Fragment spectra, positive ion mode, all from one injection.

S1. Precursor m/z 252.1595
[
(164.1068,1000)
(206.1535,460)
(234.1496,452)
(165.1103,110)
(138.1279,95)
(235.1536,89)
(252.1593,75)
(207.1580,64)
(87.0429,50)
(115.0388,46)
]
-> Assigned ions: 206.1535 C13H20NO+, 164.1068 C10H14NO+. Likely formula C14H21NO3 ([M+H]+, ion C14H22NO3+). Observed at 9.1 min.

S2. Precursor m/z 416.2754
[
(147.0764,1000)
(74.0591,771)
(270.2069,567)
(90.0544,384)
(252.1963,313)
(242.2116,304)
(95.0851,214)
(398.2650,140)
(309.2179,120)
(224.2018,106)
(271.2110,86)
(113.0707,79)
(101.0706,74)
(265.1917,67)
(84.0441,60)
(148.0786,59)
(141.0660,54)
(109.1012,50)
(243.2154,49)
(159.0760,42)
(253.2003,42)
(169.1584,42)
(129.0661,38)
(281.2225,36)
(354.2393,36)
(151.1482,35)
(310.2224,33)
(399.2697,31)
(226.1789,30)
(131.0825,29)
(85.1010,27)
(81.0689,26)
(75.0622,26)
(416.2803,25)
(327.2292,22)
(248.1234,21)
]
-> Fragment formulas: 270.2069 C15H28NO3+, 252.1963 C15H26NO2+, 242.2116 C14H28NO2+, 147.0764 C5H11N2O3+, 90.0544 C3H8NO2+, 74.0591 C3H8NO+. Likely formula C20H37N3O6 ([M+H]+, ion C20H38N3O6+). Observed at 9.0 min.

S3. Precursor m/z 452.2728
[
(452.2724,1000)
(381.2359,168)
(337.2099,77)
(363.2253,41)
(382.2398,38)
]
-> Likely formula C21H39N3O6 ([M+Na]+, ion C21H39N3NaO6+). Observed at 9.8 min.

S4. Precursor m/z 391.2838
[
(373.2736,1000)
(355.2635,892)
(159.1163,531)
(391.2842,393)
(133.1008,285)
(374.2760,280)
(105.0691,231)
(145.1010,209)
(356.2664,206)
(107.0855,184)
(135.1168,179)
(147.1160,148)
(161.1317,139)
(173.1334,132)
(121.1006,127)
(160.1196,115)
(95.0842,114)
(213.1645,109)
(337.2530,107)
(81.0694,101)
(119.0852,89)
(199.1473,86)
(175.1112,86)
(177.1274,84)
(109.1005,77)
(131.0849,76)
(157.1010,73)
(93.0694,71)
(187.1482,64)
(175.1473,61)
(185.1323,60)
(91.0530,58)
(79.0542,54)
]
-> Peaks explained: 373.2736 C24H37O3+, 355.2635 C24H35O2+, 159.1163 C12H15+. The ion is C24H39O4+. Likely class: Steroids and steroid derivatives. Observed at 9.6 min.

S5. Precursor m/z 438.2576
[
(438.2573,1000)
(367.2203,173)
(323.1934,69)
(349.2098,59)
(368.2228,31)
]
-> Likely formula C20H37N3O6 ([M+Na]+, ion C20H37N3NaO6+). Observed at 9.0 min.

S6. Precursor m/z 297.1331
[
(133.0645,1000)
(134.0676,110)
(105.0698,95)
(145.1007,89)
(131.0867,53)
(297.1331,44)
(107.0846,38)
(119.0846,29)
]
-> Fragments: 145.1007 C11H13+, 133.0645 C9H9O+, 105.0698 C8H9+. Likely formula C15H20O6 ([M+H]+, ion C15H21O6+). Observed at 9.6 min.

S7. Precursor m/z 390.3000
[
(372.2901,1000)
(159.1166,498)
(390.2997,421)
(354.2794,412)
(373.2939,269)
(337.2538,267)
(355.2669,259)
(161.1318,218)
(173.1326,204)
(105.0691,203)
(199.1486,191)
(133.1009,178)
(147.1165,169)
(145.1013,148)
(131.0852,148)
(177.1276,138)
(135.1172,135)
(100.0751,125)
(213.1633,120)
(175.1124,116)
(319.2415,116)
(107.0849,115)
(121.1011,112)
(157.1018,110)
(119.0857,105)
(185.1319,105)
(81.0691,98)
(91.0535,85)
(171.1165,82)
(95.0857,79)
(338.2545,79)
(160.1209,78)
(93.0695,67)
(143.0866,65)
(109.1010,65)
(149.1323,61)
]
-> Assigned ions: 372.2901 C24H38NO2+, 354.2794 C24H36NO+, 159.1166 C12H15+. The ion is C24H40NO3+. Observed at 8.5 min.

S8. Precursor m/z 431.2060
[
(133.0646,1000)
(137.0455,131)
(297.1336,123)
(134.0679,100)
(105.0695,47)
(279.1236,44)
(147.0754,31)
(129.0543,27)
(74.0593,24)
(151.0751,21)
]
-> Assigned ions: 297.1336 C15H21O6+, 133.0646 C9H9O+. Likely formula C24H30O7 ([M+H]+, ion C24H31O7+). Likely class: Benzene and substituted derivatives. Observed at 10.0 min.

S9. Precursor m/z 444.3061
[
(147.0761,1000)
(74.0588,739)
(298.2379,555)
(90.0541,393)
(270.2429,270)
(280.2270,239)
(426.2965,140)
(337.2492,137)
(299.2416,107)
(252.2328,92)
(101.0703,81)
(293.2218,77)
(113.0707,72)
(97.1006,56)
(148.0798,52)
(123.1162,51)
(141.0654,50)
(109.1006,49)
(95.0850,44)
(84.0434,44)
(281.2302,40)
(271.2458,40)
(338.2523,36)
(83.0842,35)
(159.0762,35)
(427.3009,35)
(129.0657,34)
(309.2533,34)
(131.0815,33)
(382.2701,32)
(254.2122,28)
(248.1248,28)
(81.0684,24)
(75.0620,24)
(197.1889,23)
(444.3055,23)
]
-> Peaks explained: 298.2379 C17H32NO3+, 280.2270 C17H30NO2+, 270.2429 C16H32NO2+, 147.0761 C5H11N2O3+, 90.0541 C3H8NO2+, 74.0588 C3H8NO+. Likely formula C22H41N3O6 ([M+H]+, ion C22H42N3O6+). Likely class: Carboxylic acids and derivatives. Observed at 10.4 min.

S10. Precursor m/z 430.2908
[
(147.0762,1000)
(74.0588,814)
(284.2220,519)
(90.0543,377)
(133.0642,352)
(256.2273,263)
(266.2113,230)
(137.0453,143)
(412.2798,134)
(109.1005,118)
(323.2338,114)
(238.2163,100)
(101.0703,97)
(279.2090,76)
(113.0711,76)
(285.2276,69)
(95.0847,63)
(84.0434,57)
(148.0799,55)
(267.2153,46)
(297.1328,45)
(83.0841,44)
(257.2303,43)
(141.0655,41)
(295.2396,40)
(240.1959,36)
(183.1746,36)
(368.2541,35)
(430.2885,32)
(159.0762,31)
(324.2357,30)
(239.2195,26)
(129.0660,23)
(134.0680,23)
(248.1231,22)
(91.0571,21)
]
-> Fragment formulas: 284.2220 C16H30NO3+, 147.0762 C5H11N2O3+, 90.0543 C3H8NO2+, 74.0588 C3H8NO+. Likely formula C21H39N3O6 ([M+H]+, ion C21H40N3O6+). Likely class: Carboxylic acids and derivatives. Observed at 9.8 min.
Chance of each structure for C21H39N3O6 [M+H]+: CCCCCCCCCCCC(=O)NC(C(=O)NCC(=O)NC(C)C(=O)O)C(C)O (in silico) 16% | something else 84%

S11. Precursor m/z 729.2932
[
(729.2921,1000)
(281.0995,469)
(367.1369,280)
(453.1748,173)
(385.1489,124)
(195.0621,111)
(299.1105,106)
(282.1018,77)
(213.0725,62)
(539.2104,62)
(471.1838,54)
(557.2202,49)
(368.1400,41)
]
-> Assigned ions: 453.1748 C22H29O10+, 385.1489 C18H25O9+, 213.0725 C8H14NaO5+, 195.0621 C8H12NaO4+. Likely formula C32H50O17 ([M+Na]+, ion C32H50NaO17+). Likely class: Carboxylic acids and derivatives. Observed at 9.9 min.
Chance of each structure for C32H50O17 [M+Na]+: CC(O)CC(=O)OC(C)CC(=O)OC(C)CC(=O)OC(C)CC(=O)OC(C)CC(=O)OC(C)CC(=O)OC(C)CC(=O)OC(C)CC(=O)O (in silico) 23% | something else 77%

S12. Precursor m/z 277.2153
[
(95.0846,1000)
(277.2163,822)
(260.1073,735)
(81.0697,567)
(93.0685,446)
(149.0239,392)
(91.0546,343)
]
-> Assigned ions: 95.0846 C7H11+, 81.0697 C6H9+. The ion is C18H29O2+. Observed at 8.6 min.
Chance of each structure for C18H28O2 [M+H]+: Bolandiol, CC12CCC3C4CCC(O)C=C4CCC3C1CCC2O 11% | something else 89%

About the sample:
Source: Burkholderia cenocepacia
MS platform: impact II
Method: positive mode, impact II
Genotype: wild type
Medium: synthetic CF sputum medium (SCFM2)
Strain: J2315
Dataset: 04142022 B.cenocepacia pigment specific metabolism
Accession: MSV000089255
